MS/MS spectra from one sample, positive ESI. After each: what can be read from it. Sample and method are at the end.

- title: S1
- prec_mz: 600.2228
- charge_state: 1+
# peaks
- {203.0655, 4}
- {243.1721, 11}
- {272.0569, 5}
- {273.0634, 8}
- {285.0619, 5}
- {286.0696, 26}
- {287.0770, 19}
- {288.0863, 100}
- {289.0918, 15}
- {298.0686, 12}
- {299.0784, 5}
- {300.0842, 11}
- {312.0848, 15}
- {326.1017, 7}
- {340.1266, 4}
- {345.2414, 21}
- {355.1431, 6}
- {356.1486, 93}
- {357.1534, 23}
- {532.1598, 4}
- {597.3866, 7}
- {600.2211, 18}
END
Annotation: Fragments: 356.1486 C20H22NO5+, 288.0863 C15H14NO5+. Likely formula C34H33NO9 ([M+H]+, ion C34H34NO9+). Class: Quinolines and derivatives. RT = 477 s

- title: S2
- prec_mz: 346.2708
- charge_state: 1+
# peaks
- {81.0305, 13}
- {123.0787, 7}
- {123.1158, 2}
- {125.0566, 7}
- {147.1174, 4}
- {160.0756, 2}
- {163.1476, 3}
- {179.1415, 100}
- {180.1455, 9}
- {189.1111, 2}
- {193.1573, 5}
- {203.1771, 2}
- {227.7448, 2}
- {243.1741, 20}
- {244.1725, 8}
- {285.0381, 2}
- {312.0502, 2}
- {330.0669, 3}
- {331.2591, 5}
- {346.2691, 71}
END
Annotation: Composition C20H37NNaO2+; not identified further. This ion alone may not settle the call. RT = 489 s

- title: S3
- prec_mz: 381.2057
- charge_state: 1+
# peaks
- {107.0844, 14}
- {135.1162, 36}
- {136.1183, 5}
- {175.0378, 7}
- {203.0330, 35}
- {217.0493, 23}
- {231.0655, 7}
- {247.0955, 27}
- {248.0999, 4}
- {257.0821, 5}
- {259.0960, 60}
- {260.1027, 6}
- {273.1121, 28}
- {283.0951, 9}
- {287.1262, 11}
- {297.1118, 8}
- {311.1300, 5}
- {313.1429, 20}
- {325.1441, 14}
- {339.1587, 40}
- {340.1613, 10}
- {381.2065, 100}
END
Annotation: Fragments: 339.1587 C21H23O4+, 259.0960 C15H15O4+, 135.1162 C10H15+. Best ion formula, uncertain: C24H29O4+. RT = 511 s

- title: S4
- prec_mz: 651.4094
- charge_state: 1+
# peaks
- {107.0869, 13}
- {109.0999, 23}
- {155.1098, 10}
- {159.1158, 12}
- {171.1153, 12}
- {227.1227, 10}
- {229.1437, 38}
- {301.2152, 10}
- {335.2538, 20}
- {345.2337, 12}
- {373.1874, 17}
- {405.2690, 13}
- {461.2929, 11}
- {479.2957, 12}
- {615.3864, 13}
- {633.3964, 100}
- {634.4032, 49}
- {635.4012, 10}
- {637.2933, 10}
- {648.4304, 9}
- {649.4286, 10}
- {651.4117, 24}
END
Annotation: Assigned ions: 633.3964 C36H57O9+, 229.1437 C12H21O4+, 109.0999 C8H13+. Composition C36H59O10+; not identified further. RT = 512 s

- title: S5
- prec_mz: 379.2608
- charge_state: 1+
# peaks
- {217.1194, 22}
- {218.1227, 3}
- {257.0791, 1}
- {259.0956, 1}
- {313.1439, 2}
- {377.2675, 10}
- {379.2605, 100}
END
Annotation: Composition C24H36NaO2+; not identified further. This ion alone may not settle the call. RT = 518 s

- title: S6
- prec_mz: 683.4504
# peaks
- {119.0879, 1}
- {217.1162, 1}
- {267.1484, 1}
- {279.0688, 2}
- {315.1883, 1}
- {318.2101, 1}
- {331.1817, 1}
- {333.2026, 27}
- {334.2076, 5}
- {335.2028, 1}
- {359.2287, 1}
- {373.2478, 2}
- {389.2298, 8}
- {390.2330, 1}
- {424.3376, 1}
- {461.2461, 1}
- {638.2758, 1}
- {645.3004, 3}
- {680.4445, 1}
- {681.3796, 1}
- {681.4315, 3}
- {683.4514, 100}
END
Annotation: Not annotated. RT = 542 s

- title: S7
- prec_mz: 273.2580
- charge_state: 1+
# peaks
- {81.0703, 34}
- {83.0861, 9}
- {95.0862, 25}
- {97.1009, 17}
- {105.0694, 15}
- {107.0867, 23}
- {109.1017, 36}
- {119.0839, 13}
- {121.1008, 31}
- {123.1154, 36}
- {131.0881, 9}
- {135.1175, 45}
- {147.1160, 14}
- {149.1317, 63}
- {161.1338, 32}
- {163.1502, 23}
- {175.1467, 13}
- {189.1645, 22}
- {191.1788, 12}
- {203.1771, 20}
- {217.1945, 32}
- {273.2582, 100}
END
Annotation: Main product ions: 149.1317 C11H17+, 123.1154 C9H15+, 109.1017 C8H13+. Composition C20H33+; not identified further. RT = 581 s

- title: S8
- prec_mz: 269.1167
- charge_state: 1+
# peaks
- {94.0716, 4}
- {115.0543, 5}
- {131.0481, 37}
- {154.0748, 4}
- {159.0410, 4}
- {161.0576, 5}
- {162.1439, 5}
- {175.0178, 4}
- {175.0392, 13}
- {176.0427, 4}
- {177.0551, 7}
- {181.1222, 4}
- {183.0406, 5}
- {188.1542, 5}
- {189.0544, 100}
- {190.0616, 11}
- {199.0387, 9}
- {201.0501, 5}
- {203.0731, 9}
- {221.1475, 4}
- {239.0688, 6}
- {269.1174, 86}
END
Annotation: Peaks explained: 199.0387 C12H7O3+, 189.0544 C11H9O3+, 175.0392 C10H7O3+, 131.0481 C9H7O+. Composition C17H17O3+; not identified further. Class: Coumarins and derivatives. RT = 590 s

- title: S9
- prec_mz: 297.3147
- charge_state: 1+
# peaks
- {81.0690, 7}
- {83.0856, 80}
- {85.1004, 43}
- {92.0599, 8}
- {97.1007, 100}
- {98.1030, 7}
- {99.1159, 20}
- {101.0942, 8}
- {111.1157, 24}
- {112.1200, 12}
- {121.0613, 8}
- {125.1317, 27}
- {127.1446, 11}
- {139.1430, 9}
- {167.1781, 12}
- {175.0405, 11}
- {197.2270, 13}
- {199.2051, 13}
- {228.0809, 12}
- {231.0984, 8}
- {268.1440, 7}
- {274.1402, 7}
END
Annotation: Fragment formulas: 97.1007 C7H13+, 85.1004 C6H13+, 83.0856 C6H11+. Composition C20H41O+; not identified further. RT = 601 s

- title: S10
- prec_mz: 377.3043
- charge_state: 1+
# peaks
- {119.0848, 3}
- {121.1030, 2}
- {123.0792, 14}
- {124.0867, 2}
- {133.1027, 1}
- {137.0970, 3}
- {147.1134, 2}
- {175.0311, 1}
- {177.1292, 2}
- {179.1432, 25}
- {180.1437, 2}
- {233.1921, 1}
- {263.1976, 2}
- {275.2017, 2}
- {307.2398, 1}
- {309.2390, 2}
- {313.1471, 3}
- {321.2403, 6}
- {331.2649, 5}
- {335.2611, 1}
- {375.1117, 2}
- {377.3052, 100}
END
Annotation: Main product ions: 179.1432 C12H19O+, 123.0792 C8H11O+. Composition C24H41O3+; not identified further. RT = 604 s

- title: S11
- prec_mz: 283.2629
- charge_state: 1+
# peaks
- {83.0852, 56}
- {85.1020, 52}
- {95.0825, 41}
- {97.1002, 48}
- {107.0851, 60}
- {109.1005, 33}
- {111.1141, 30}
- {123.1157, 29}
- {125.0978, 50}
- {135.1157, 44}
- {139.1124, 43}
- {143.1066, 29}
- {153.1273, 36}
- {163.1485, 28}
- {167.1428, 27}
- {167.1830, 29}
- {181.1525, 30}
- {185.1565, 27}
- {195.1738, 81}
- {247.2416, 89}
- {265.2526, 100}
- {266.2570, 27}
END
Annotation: Main product ions: 265.2526 C18H33O+, 247.2416 C18H31+. Composition C18H35O2+; not identified further. RT = 609 s

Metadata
Organism or sample type: Citrus sinensis
Mass spectrometer: maXis 4G
Preparation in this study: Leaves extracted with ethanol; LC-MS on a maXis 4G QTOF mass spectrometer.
Method: maXis 4G LC-MS
Extract: ethanol
Material: leaf
Dataset: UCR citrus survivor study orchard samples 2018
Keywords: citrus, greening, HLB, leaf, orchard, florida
